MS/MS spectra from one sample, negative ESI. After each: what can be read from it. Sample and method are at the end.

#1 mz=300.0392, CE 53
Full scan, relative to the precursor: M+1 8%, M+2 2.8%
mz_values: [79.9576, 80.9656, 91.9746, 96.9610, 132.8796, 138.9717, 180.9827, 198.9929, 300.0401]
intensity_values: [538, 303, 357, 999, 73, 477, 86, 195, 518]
assignment: [null, "HO3S-", null, "HO4S-", null, "C2H3O5S-", "C4H5O6S-", "C4H7O7S-", "C8H14NO9S- precursor"]
Result: Likely formula C8H15NO9S ([M-H]-, ion C8H14NO9S-). Class: Organooxygen compounds. Estimated probability 1.00. RT 8.8 min.
Possible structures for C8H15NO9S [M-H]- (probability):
- N-Acetylglucosamine 6-sulfate, CC(=O)NC1C(O)OC(COS(=O)(=O)O)C(O)C1O, p=0.42
- CC(=O)NC1C(O)OC(CO)C(OS(=O)(=O)O)C1O, p=0.23
- N-acetyl-d-galactosamine 4-sulfate, CC(=O)NC(C=O)C(O)C(OS(=O)(=O)O)C(O)CO, p=0.05
- N-Acetylgalactosamine 6-sulfate, CC(=O)NC(C=O)C(O)C(O)C(O)COS(=O)(=O)O, p=0.05
- other, p=0.25

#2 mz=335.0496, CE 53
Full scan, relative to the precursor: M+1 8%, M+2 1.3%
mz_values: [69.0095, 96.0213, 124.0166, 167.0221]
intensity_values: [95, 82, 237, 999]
assignment: ["C2HN2O-", "C3H2N3O-", "C4H2N3O2-", "C5H3N4O3-"]
Result: The ion is C10H7N8O6-. Estimated probability 0.95. RT 8.9 min.

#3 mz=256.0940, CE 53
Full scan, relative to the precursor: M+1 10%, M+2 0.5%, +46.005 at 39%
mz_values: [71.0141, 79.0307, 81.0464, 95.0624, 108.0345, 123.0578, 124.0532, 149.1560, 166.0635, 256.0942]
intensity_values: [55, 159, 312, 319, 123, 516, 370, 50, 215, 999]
assignment: ["C3H3O2-", "C4H3N2-", "C4H5N2-", "C5H7N2-", null, "C6H7N2O-", "C7H8O2-•", null, "C7H8N3O2-", "C10H14N3O5- precursor"]
Result: The ion is C10H14N3O5-. Class: Pyrimidine nucleosides. Estimated probability 0.99. RT 8.9 min.

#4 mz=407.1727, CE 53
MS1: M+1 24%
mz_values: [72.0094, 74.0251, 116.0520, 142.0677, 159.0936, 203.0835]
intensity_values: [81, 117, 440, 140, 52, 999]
assignment: ["C2H2NO2-", "C2H4NO2-", null, "C10H8N-", "C10H11N2-", "C11H11N2O2-"]
Result: The ion is C22H23N4O4-. Class: Carboxylic acids and derivatives. Estimated probability 0.99. RT 9.0 min.

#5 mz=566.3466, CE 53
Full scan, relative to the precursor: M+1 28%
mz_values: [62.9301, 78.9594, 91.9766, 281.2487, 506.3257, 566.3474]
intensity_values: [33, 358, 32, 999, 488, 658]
assignment: [null, "O3P-", null, "C18H33O2-", "C25H49NO7P-", "C27H53NO9P- precursor"]
Result: Fragments are those of a lysophosphatidylcholine. Mass fits LPC 18:1, C26H52NO7P, as [M+HCOO]-. RT 9.0 min.

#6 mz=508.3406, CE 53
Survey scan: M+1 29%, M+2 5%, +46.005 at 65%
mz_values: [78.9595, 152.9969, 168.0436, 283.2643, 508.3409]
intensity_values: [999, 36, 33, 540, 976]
assignment: ["O3P-", null, null, "C18H35O2-", "C25H51NO7P- precursor"]
Result: Best ion formula, uncertain: C25H51NO7P-. Class: Glycerophospholipids. Estimated probability 0.83. RT 9.1 min.

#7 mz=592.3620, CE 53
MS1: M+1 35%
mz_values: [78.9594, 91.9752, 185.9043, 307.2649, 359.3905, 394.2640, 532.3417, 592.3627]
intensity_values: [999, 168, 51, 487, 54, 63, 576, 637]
assignment: ["O3P-", null, null, "C20H35O2-", null, null, "C27H51NO7P-", "C29H55NO9P- precursor"]
Result: Level 3: LPC 20:2 | C28H54NO7P | [M+HCOO]-. RT 9.1 min.

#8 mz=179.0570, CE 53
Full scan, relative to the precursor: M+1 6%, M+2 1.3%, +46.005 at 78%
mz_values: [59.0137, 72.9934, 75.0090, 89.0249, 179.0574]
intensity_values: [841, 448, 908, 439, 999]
assignment: ["C2H3O2-", "C2HO3-", "C2H3O3-", "C3H5O3-", "C6H11O6- precursor"]
Result: The ion is C6H11O6-. Estimated probability 0.92. RT 11.3 min.

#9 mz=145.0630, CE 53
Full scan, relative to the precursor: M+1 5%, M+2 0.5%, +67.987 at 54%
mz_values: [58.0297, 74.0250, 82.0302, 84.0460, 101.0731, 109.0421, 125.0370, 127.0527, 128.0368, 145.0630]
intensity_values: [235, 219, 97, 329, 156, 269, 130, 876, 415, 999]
assignment: ["C2H4NO-", "C2H4NO2-", "C4H4NO-", "C4H6NO-", "C4H9N2O-", "C5H5N2O-", null, "C5H7N2O2-", null, "C5H9N2O3- precursor"]
Result: Likely formula C5H10N2O3 ([M-H]-, ion C5H9N2O3-). Estimated probability 0.91. RT 11.9 min.
Possible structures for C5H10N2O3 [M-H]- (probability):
- Glutamine, NC(=O)CCC(N)C(=O)O, p=0.16
- Ala-gly, CC(N)C(=O)NCC(=O)O, p=0.05
- other, p=0.79

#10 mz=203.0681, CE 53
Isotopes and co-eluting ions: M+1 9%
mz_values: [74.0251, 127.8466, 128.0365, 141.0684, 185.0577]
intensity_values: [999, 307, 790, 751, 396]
assignment: ["C2H4NO2-", null, "C5H6NO3-", "C6H9N2O2-", "C7H9N2O4-"]
Result: Likely formula C7H12N2O5 ([M-H]-, ion C7H11N2O5-). Class: Carboxylic acids and derivatives. Estimated probability 0.91. RT 12.6 min.
Possible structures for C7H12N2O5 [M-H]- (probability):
- Glutamylglycine, NC(CCC(=O)NCC(=O)O)C(=O)O, p=0.24
- NC(CCC(=O)O)C(=O)NCC(=O)O, p=0.03
- other, p=0.73

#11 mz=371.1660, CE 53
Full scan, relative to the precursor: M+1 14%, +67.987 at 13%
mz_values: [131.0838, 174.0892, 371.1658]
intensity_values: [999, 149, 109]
assignment: [null, "C6H12N3O3-", "C12H24N6NaO6- precursor"]
Result: The ion is C12H24N6NaO6-. Another ion of the same compound would help confirm this. Estimated probability 0.97. RT 12.7 min.

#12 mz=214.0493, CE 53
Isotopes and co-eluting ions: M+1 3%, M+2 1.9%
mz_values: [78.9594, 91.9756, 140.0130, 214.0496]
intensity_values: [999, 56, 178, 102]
assignment: ["O3P-", null, "C2H7NO4P-", "C5H13NO6P- precursor"]
Result: The ion is C5H13NO6P-. Class: Glycerophospholipids. Estimated probability 1.00. RT 13.0 min.

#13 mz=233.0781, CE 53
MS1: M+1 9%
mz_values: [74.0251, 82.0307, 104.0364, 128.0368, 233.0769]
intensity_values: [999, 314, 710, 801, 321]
assignment: ["C2H4NO2-", "C4H4NO-", "C3H6NO3-", null, "C8H13N2O6- precursor"]
Result: The ion is C8H13N2O6-. Class: Carboxylic acids and derivatives. Estimated probability 0.99. RT 13.1 min.

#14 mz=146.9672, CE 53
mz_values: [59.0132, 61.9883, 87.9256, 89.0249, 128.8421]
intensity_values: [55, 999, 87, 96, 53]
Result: No confident match or formula. RT 13.3 min.

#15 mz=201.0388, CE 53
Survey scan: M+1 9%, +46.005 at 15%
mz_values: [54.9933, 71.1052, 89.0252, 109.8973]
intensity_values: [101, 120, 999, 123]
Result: The ion is C7H6N4NaO2-. Another ion of the same compound would help confirm this. Estimated probability 0.90. RT 13.3 min.

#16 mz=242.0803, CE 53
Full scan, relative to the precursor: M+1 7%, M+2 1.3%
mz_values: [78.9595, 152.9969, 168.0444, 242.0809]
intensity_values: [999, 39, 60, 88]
assignment: ["O3P-", null, "C4H11NO4P-", "C7H17NO6P- precursor"]
Result: Likely formula C7H18NO6P ([M-H]-, ion C7H17NO6P-). Estimated probability 0.94. RT 13.8 min.
Possible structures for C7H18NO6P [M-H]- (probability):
- CN(C)CCOP(=O)(O)OCC(O)CO, p=0.30
- NCCCCOP(=O)(O)OCC(O)CO (in silico), p=0.03
- other, p=0.67

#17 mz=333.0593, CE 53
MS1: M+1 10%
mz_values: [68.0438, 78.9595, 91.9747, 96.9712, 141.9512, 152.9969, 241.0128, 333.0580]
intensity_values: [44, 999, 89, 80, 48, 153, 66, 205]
assignment: [null, "O3P-", null, null, null, "C3H6O5P-", "C6H10O8P-", "C9H18O11P- precursor"]
Result: Likely formula C9H19O11P ([M-H]-, ion C9H18O11P-). Estimated probability 0.99. RT 13.8 min.
Possible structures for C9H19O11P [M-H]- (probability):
- Glycerylphosphoinositol, O=P(O)(OCC(O)CO)OC1C(O)C(O)C(O)C(O)C1O, p=0.38
- O=P(O)(OCC(O)CO)OC1OC(CO)C(O)C(O)C1O, p=0.05
- O=P(O)(OC(CO)CO)OC1C(O)C(O)C(O)C(O)C1O (in silico), p=0.03
- other, p=0.54

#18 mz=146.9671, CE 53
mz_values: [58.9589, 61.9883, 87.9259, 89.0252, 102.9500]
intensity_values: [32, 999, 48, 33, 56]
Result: Unassigned. RT 15.7 min.

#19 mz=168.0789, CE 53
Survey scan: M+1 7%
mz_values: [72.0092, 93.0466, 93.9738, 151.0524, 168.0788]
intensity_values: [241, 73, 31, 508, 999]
assignment: ["C2H2NO2-", "C5H5N2-", null, "C7H7N2O2-", "C7H10N3O2- precursor"]
Result: Likely formula C7H11N3O2 ([M-H]-, ion C7H10N3O2-). Estimated probability 0.91. RT 16.5 min.
Possible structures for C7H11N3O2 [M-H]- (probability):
- 3-methylhistidine, Cn1cncc1CC(N)C(=O)O, p=0.26
- 1-Methyl-L-histidine, Cn1cnc(CC(N)C(=O)O)c1, p=0.18
- other, p=0.56

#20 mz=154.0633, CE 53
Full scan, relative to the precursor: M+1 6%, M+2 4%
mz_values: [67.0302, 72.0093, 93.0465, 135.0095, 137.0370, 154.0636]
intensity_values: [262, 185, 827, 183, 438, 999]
assignment: ["C3H3N2-", "C2H2NO2-", "C5H5N2-", null, "C6H5N2O2-", "C6H8N3O2- precursor"]
Result: The ion is C6H8N3O2-. Class: Carboxylic acids and derivatives. Estimated probability 0.92. RT 16.8 min.

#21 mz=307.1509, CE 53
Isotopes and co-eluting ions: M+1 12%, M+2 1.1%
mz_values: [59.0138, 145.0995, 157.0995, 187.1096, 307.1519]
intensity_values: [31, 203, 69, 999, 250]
assignment: [null, "C6H13N2O2-", "C7H13N2O2-", "C8H15N2O3-", "C12H23N2O7- precursor"]
Result: Likely formula C12H24N2O7 ([M-H]-, ion C12H23N2O7-). Estimated probability 0.97. RT 18.1 min.
Possible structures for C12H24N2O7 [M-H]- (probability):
- NC(CCCCNC1OC(CO)C(O)C(O)C1O)C(=O)O, p=0.16
- fructosyl-lysine, NC(CCCCNCC(=O)C(O)C(O)C(O)CO)C(=O)O, p=0.12
- NC(CCCCNC(C=O)C(O)C(O)C(O)CO)C(=O)O, p=0.07
- other, p=0.65

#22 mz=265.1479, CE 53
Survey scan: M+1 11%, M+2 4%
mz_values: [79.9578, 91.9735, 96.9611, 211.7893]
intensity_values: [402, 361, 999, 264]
assignment: [null, null, "HO4S-", null]
Result: Likely formula C12H26O4S ([M-H]-, ion C12H25O4S-). Class: Organic sulfuric acids and derivatives. Estimated probability 0.91. RT 30.0 min.
Possible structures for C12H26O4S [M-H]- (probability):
- Dodecyl sulfate, CCCCCCCCCCCCOS(=O)(=O)O, p=0.30
- 2-butyloctyl hydrogen sulfate, CCCCCCC(CCCC)COS(=O)(=O)O, p=0.06
- 7-methylundecyl hydrogen sulfate, CCCCC(C)CCCCCCOS(=O)(=O)O, p=0.05
- 6-methylundecyl hydrogen sulfate, CCCCCC(C)CCCCCOS(=O)(=O)O, p=0.04
- 2-methylundecyl hydrogen sulfate, CCCCCCCCCC(C)COS(=O)(=O)O, p=0.04
- other, p=0.51

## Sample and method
Sample origin: Rattus norvegicus
Mass spectrometer: Thermo Q Exactive Orbitrap
Preparation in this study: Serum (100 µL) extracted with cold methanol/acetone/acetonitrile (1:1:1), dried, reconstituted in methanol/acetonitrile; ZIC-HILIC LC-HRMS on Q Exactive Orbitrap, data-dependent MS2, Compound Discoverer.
Material: serum
Treatment: fluoxetine
Health: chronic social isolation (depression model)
Dose: 15 mg/kg/day
Time: 3 weeks treatment
Project: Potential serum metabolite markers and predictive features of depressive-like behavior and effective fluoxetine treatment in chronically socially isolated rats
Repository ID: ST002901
